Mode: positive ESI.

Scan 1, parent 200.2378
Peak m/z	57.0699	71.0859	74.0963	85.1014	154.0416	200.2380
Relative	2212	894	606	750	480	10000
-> Ion formula C13H30N+; adduct and structure open. Likely class: Organonitrogen compounds. Confidence 1.00. RT 5.3 min. CE 30.
Peaks: 57.0699 C4H9+; 71.0859 C5H11+; 74.0963 C4H12N+; 85.1014 C6H13+; 200.2380 C13H30N+ (precursor)

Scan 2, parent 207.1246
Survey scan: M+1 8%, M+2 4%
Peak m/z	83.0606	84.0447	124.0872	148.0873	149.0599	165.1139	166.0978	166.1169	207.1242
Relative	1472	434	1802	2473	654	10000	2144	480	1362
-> Likely formula C10H14N4O ([M+H]+, ion C10H15N4O+). Confidence 0.80. RT 4.6 min. CE 30.
Peaks: 83.0606 C4H7N2+; 84.0447 C4H6NO+; 124.0872 C6H10N3+; 148.0873 C8H10N3+; 165.1139 C8H13N4+; 166.0978 C8H12N3O+; 207.1242 C10H15N4O+ (precursor)

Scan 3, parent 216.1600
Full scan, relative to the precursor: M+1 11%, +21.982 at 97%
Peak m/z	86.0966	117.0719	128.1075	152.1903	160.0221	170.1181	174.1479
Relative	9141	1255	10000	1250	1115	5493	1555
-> Ethyl 3-(N-butylacetamido)propionate, CCCCN(CCC(=O)OCC)C(C)=O; C11H21NO3, [M+H]+. No standard was run. Likely class: Carboxylic acids and derivatives. Confidence 0.95. RT 5.1 min. CE 30.
Ranked candidates for C11H21NO3 [M+H]+: 0.95 Ethyl 3-(N-butylacetamido)propionate, CCCCN(CCC(=O)OCC)C(C)=O; 0.05 other
Peaks: 86.0966 C5H12N+; 128.1075 C7H14NO+; 170.1181 C9H16NO2+

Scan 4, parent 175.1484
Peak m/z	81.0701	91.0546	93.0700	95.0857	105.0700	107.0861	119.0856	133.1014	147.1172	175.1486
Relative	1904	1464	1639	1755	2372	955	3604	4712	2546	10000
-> Ion formula C13H19+; adduct and structure open. May be an in-source fragment. Confidence 1.00. RT 5.3 min. CE 30.
Peaks: 81.0701 C6H9+; 91.0546 C7H7+; 93.0700 C7H9+; 95.0857 C7H11+; 105.0700 C8H9+; 107.0861 C8H11+; 119.0856 C9H11+; 133.1014 C10H13+; 147.1172 C11H15+; 175.1486 C13H19+ (precursor)

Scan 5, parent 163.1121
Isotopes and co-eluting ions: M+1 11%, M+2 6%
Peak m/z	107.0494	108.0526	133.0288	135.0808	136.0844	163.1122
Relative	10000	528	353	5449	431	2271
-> Ion formula C11H15O+; adduct and structure open. Confidence 1.00. RT 5.4 min. CE 30.
Ranked candidates for C11H16O2 [M+H-H2O]+: 0.18 1-(4-ethoxyphenyl)propan-1-ol, CCOc1ccc(C(O)CC)cc1; 0.82 other
Peaks: 107.0494 C7H7O+; 135.0808 C9H11O+; 163.1122 C11H15O+ (precursor)

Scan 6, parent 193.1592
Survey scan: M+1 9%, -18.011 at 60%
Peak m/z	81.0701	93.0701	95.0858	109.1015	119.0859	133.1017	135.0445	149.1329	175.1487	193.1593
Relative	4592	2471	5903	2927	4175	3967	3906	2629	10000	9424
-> Ion formula C13H21O+; adduct and structure open. May be an in-source fragment. Confidence 1.00. RT 5.4 min. CE 30.
Peaks: 81.0701 C6H9+; 93.0701 C7H9+; 95.0858 C7H11+; 109.1015 C8H13+; 119.0859 C9H11+; 133.1017 C10H13+; 149.1329 C11H17+; 175.1487 C13H19+; 193.1593 C13H21O+ (precursor)

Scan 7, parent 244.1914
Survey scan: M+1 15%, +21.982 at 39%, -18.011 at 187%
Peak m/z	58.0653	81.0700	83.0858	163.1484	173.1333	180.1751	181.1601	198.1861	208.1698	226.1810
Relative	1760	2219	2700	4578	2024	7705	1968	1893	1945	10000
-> Likely formula C13H25NO3 ([M+H]+, ion C13H26NO3+). Confidence 0.95. RT 4.9 min. CE 30.
Ranked candidates for C13H25NO3 [M+H]+: 0.21 13-amino-13-oxotridecanoic acid, NC(=O)CCCCCCCCCCCC(=O)O (in silico); 0.79 other
Peaks: 58.0653 C3H8N+; 81.0700 C6H9+; 83.0858 C6H11+; 163.1484 C12H19+; 173.1333 C13H17+; 180.1751 C12H22N+; 181.1601 C12H21O+; 198.1861 C12H24NO+; 208.1698 C13H22NO+; 226.1810 C13H24NO2+

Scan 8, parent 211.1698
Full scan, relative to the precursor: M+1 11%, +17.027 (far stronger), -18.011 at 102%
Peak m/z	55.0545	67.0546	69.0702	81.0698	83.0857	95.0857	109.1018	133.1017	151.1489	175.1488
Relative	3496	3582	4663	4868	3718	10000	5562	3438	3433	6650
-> Ion formula C13H23O2+; adduct and structure open. Confidence 1.00. RT 5.4 min. CE 30.
Peaks: 55.0545 C4H7+; 67.0546 C5H7+; 69.0702 C5H9+; 81.0698 C6H9+; 83.0857 C6H11+; 95.0857 C7H11+; 109.1018 C8H13+; 133.1017 C10H13+; 151.1489 C11H19+; 175.1488 C13H19+

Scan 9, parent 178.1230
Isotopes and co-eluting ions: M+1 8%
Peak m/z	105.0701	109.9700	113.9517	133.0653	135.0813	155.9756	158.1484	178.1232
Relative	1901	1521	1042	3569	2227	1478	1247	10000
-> Ion formula C11H16NO+; adduct and structure open. Confidence 0.95. RT 4.7 min. CE 30.
Peaks: 105.0701 C8H9+; 133.0653 C9H9O+; 135.0813 C9H11O+; 178.1232 C11H16NO+ (precursor)

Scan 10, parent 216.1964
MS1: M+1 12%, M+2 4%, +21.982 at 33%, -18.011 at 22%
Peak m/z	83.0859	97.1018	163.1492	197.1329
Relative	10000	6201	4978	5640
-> Ion formula C12H26NO2+; adduct and structure open. Confidence 1.00. RT 4.8 min. CE 30.
Peaks: 83.0859 C6H11+; 97.1018 C7H13+; 163.1492 C12H19+

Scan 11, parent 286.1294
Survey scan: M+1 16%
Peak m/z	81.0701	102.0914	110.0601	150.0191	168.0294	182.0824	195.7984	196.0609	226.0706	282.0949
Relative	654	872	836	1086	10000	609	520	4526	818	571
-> Ion formula C13H20NO6+; adduct and structure open. Confidence 0.99. RT 4.6 min. CE 30.
Peaks: 81.0701 C6H9+; 102.0914 C5H12NO+; 110.0601 C6H8NO+; 150.0191 C7H4NO3+; 168.0294 C7H6NO4+; 182.0824 C9H12NO3+; 196.0609 C9H10NO4+

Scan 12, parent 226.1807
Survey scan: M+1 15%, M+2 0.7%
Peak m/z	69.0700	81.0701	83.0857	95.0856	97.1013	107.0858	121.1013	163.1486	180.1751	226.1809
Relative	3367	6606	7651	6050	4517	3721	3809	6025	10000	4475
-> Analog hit: FA 13:1;O2 | [M+H-H2O]+ | delta -0.9840 | +HN -O. That gives C13H24NO2+. Likely change: O replaced by NH (such as acid to amide). The formula is firmer than the structure. Possibly an in-source product of scan 7. RT 4.9 min. CE 30.
Peaks: 69.0700 C5H9+; 81.0701 C6H9+; 83.0857 C6H11+; 95.0856 C7H11+; 97.1013 C7H13+; 107.0858 C8H11+; 121.1013 C9H13+; 163.1486 C12H19+; 180.1751 C12H22N+; 226.1809 C13H24NO2+ (precursor)

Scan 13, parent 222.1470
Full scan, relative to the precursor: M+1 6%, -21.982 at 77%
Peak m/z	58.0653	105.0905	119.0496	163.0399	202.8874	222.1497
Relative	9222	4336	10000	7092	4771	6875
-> Not annotated. RT 4.8 min. CE 30.

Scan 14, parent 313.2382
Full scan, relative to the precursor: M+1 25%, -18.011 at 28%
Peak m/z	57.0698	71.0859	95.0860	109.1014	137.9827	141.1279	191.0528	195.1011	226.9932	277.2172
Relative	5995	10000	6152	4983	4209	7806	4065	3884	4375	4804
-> Ion formula C18H33O4+; adduct and structure open. Confidence 0.92. RT 5.3 min. CE 30.
Peaks: 57.0698 C4H9+; 71.0859 C5H11+; 95.0860 C7H11+; 109.1014 C8H13+; 141.1279 C9H17O+; 277.2172 C18H29O2+

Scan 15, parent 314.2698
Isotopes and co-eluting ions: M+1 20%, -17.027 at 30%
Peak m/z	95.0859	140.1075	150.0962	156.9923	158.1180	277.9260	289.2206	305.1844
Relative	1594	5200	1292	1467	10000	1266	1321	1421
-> Ion formula C18H36NO3+; adduct and structure open. Confidence 1.00. RT 4.9 min. CE 30.
Peaks: 95.0859 C7H11+; 140.1075 C8H14NO+; 158.1180 C8H16NO2+

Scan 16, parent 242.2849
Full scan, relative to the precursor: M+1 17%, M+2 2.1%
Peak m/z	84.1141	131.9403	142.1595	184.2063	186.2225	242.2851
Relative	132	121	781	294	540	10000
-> Ion formula C16H36N+; adduct and structure open. Confidence 1.00. RT 5.0 min. CE 30.
Peaks: 142.1595 C9H20N+; 184.2063 C12H26N+; 186.2225 C12H28N+; 242.2851 C16H36N+ (precursor)

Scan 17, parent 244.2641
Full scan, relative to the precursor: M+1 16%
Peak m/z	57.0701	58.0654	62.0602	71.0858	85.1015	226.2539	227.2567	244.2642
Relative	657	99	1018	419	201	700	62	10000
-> Ion formula C15H34NO+; adduct and structure open. Confidence 1.00. RT 5.4 min. CE 30.
Peaks: 57.0701 C4H9+; 58.0654 C3H8N+; 62.0602 C2H8NO+; 71.0858 C5H11+; 85.1015 C6H13+; 226.2539 C15H32N+; 244.2642 C15H34NO+ (precursor)

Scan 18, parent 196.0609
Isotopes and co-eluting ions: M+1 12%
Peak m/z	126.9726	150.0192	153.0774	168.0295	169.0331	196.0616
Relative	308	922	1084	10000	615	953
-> Likely formula C9H9NO4 ([M+H]+, ion C9H10NO4+). Confidence 0.90. RT 4.7 min. CE 30.
Ranked candidates for C9H9NO4 [M+H]+: 0.08 ethyl 3-nitrobenzoate, CCOC(=O)c1cccc([N+](=O)[O-])c1; 0.05 ethyl 4-nitrobenzoate, CCOC(=O)c1ccc([N+](=O)[O-])cc1; 0.87 other
Peaks: 150.0192 C7H4NO3+; 168.0295 C7H6NO4+; 196.0616 C9H10NO4+ (precursor)

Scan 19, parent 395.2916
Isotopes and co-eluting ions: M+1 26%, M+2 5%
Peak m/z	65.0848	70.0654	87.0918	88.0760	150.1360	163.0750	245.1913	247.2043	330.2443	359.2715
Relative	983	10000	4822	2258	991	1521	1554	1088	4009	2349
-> Ion formula C22H39N2O4+; adduct and structure open. Confidence 0.98. RT 4.8 min. CE 30.
Peaks: 70.0654 C4H8N+; 87.0918 C4H11N2+; 88.0760 C4H10NO+; 163.0750 C10H11O2+; 245.1913 C17H25O+; 330.2443 C21H32NO2+

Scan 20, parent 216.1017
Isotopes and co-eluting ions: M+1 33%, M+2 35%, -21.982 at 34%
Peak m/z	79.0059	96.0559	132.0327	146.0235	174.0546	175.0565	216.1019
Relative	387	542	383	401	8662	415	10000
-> [M+H]+ of Atrazine (C8H14ClN5); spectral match. CCNc1nc(Cl)nc(NC(C)C)n1. RT 5.4 min. CE 30.
Peaks: 96.0559 C4H6N3+; 132.0327 C4H7ClN3+; 174.0546 C5H9ClN5+; 216.1019 C8H15ClN5+ (precursor)

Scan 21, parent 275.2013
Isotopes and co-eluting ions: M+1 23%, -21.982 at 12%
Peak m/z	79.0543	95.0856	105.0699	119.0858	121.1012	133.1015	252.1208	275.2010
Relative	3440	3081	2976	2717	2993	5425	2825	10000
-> Ion formula C18H27O2+; adduct and structure open. Confidence 0.99. RT 4.8 min. CE 30.
Peaks: 79.0543 C6H7+; 95.0856 C7H11+; 105.0699 C8H9+; 119.0858 C9H11+; 121.1012 C9H13+; 133.1015 C10H13+; 275.2010 C18H27O2+ (precursor)

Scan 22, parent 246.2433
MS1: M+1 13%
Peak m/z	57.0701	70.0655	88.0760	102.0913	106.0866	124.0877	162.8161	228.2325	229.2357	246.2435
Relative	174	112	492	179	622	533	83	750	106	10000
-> Ion formula C14H32NO2+; adduct and structure open. Confidence 1.00. RT 4.7 min. CE 30.
Peaks: 57.0701 C4H9+; 228.2325 C14H30NO+; 246.2435 C14H32NO2+ (precursor)

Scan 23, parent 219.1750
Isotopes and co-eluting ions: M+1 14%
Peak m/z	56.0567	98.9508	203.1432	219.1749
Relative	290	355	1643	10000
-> Ion formula C15H23O+; adduct and structure open. Confidence 0.96. RT 5.1 min. CE 30.
Peaks: 203.1432 C14H19O+; 219.1749 C15H23O+ (precursor)

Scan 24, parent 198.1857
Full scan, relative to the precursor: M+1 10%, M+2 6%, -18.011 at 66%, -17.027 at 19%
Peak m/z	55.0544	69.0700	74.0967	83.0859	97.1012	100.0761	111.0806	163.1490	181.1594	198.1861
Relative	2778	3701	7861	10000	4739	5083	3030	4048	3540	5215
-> Ion formula C12H24NO+; adduct and structure open. Confidence 1.00. RT 5.0 min. CE 30.
Peaks: 55.0544 C4H7+; 69.0700 C5H9+; 74.0967 C4H12N+; 83.0859 C6H11+; 97.1012 C7H13+; 100.0761 C5H10NO+; 111.0806 C7H11O+; 163.1490 C12H19+; 181.1594 C12H21O+; 198.1861 C12H24NO+ (precursor)

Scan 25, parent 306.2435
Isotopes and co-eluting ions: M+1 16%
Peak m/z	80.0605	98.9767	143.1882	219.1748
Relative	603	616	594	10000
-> Ion formula C19H32NO2+; adduct and structure open. Likely class: Benzene and substituted derivatives. Confidence 0.98. RT 4.8 min. CE 30.
Peaks: 219.1748 C15H23O+

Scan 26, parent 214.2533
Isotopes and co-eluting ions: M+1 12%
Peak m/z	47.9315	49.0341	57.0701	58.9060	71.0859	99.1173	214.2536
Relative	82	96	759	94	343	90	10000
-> Ion formula C14H32N+; adduct and structure open. Confidence 1.00. RT 5.3 min. CE 30.
Peaks: 57.0701 C4H9+; 71.0859 C5H11+; 99.1173 C7H15+; 214.2536 C14H32N+ (precursor)

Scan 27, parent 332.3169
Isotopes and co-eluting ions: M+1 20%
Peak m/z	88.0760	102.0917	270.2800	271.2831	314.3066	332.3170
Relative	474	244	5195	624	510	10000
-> Likely formula C19H41NO3 ([M+H]+, ion C19H42NO3+). Confidence 0.89. RT 5.3 min. CE 30.
Ranked candidates for C19H41NO3 [M+H]+: 0.20 CCCCCCCCCCCCCN(CCO)CCOCCO (in silico); 0.80 other
Peaks: 88.0760 C4H10NO+; 102.0917 C5H12NO+; 270.2800 C17H36NO+; 314.3066 C19H40NO2+; 332.3170 C19H42NO3+ (precursor)

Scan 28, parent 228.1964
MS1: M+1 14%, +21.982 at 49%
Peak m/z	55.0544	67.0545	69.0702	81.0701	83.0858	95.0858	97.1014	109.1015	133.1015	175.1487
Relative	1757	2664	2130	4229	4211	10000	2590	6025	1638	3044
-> Ion formula C13H26NO2+; adduct and structure open. Likely class: Fatty Acyls. Confidence 1.00. RT 5.4 min. CE 30.
Peaks: 55.0544 C4H7+; 67.0545 C5H7+; 69.0702 C5H9+; 81.0701 C6H9+; 83.0858 C6H11+; 95.0858 C7H11+; 97.1014 C7H13+; 109.1015 C8H13+; 133.1015 C10H13+; 175.1487 C13H19+

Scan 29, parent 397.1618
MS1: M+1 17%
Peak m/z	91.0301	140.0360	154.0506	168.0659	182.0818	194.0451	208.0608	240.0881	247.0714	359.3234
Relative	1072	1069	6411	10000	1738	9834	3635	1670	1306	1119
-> Ion formula C18H25N2O8+; adduct and structure open. Confidence 0.91. RT 4.9 min. CE 30.
Peaks: 91.0301 C5H3N2+; 154.0506 C7H8NO3+; 168.0659 C8H10NO3+; 182.0818 C9H12NO3+; 194.0451 C9H8NO4+; 208.0608 C10H10NO4+; 240.0881 C11H14NO5+; 247.0714 C12H11N2O4+

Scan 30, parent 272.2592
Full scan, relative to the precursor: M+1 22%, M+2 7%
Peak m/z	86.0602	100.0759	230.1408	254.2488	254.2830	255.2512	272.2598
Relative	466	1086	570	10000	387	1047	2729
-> Ion formula C16H34NO2+; adduct and structure open. May be an in-source fragment. Confidence 1.00. RT 5.2 min. CE 30.
Peaks: 86.0602 C4H8NO+; 100.0759 C5H10NO+; 254.2488 C16H32NO+; 272.2598 C16H34NO2+ (precursor)

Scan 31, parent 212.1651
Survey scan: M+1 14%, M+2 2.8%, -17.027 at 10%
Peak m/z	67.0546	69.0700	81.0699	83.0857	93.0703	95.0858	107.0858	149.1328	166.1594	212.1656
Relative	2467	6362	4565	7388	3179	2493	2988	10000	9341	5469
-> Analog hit: Dodecanedioic acid | O=C(O)CCCCCCCCCCC(=O)O | [M+H-H2O]+ | delta -0.9840 | +HN -O. Ion formula C12H22NO2+. Suggests O replaced by NH (such as acid to amide). Treat the relationship as a lead only. RT 4.7 min. CE 30.
Peaks: 67.0546 C5H7+; 69.0700 C5H9+; 81.0699 C6H9+; 83.0857 C6H11+; 93.0703 C7H9+; 95.0858 C7H11+; 107.0858 C8H11+; 149.1328 C11H17+; 166.1594 C11H20N+; 212.1656 C12H22NO2+ (precursor)

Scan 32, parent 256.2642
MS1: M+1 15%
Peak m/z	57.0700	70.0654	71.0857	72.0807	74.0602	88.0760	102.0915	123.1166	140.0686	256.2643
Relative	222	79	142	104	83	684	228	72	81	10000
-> Ion formula C16H34NO+; adduct and structure open. Confidence 1.00. RT 5.3 min. CE 30.
Peaks: 57.0700 C4H9+; 70.0654 C4H8N+; 71.0857 C5H11+; 72.0807 C4H10N+; 74.0602 C3H8NO+; 88.0760 C4H10NO+; 102.0915 C5H12NO+; 123.1166 C9H15+; 256.2643 C16H34NO+ (precursor)

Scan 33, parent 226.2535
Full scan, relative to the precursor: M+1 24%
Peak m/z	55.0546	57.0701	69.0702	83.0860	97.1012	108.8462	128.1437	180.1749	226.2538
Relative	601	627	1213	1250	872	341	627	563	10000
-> Likely formula C15H31N ([M+H]+, ion C15H32N+). Confidence 0.94. RT 5.1 min. CE 30.
Ranked candidates for C15H31N [M+H]+: 0.28 2-methyl-6-nonylpiperidine, CCCCCCCCCC1CCCC(C)N1; 0.09 Pyrrolidine, 2-butyl-5-heptyl-, (2R,5R)-rel-, CCCCCCCC1CCC(CCCC)N1; 0.04 2,6-dipentylpiperidine, CCCCCC1CCCC(CCCCC)N1; 0.04 2-hexyl-5-pentylpyrrolidine, CCCCCCC1CCC(CCCCC)N1; 0.55 other
Peaks: 55.0546 C4H7+; 57.0701 C4H9+; 69.0702 C5H9+; 83.0860 C6H11+; 97.1012 C7H13+; 128.1437 C8H18N+; 226.2538 C15H32N+ (precursor)

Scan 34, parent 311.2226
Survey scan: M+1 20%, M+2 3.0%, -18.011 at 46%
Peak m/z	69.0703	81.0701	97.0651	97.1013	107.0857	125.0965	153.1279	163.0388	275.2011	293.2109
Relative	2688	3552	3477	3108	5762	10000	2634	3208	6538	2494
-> Ion formula C18H31O4+; adduct and structure open. Confidence 1.00. RT 5.2 min. CE 30.
Peaks: 69.0703 C5H9+; 81.0701 C6H9+; 97.0651 C6H9O+; 97.1013 C7H13+; 107.0857 C8H11+; 125.0965 C8H13O+; 153.1279 C10H17O+; 275.2011 C18H27O2+; 293.2109 C18H29O3+

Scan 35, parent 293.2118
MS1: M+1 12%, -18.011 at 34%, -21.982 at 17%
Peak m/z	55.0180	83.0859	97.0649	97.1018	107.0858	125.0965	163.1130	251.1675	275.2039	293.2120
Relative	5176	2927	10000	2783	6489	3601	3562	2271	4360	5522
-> Tentative composition C18H29O3+. Confidence 0.89. RT 5.2 min. CE 30.
Peaks: 55.0180 C3H3O+; 83.0859 C6H11+; 97.0649 C6H9O+; 97.1018 C7H13+; 107.0858 C8H11+; 125.0965 C8H13O+; 163.1130 C11H15O+; 293.2120 C18H29O3+ (precursor)

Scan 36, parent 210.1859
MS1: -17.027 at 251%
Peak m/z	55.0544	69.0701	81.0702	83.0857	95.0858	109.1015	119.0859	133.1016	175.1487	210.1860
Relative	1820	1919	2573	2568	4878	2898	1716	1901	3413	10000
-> Ion formula C13H24NO+; adduct and structure open. Confidence 1.00. RT 5.3 min. CE 30.
Peaks: 55.0544 C4H7+; 69.0701 C5H9+; 81.0702 C6H9+; 83.0857 C6H11+; 95.0858 C7H11+; 109.1015 C8H13+; 133.1016 C10H13+; 175.1487 C13H19+; 210.1860 C13H24NO+ (precursor)

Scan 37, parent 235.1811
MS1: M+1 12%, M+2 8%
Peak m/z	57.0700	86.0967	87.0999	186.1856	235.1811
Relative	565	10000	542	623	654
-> Likely formula C14H22N2O ([M+H]+, ion C14H23N2O+). Confidence 0.98. RT 4.7 min. CE 30.
Peaks: 57.0700 C4H9+; 86.0967 C5H12N+; 235.1811 C14H23N2O+ (precursor)

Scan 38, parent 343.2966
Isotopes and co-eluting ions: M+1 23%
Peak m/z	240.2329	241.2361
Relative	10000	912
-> Ion formula C19H39N2O3+; adduct and structure open. Confidence 1.00. RT 5.3 min. CE 30.
Peaks: 240.2329 C15H30NO+

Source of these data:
MS platform: Thermo Orbitrap Exploris 120
Study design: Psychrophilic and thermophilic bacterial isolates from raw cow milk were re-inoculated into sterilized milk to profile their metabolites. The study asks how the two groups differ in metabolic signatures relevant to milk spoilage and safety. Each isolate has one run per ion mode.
Strain: isolate DR1
Group: thermophile
Material: sterilized milk culture
Treatment: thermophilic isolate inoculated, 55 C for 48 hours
Method: positive ion mode
Dataset: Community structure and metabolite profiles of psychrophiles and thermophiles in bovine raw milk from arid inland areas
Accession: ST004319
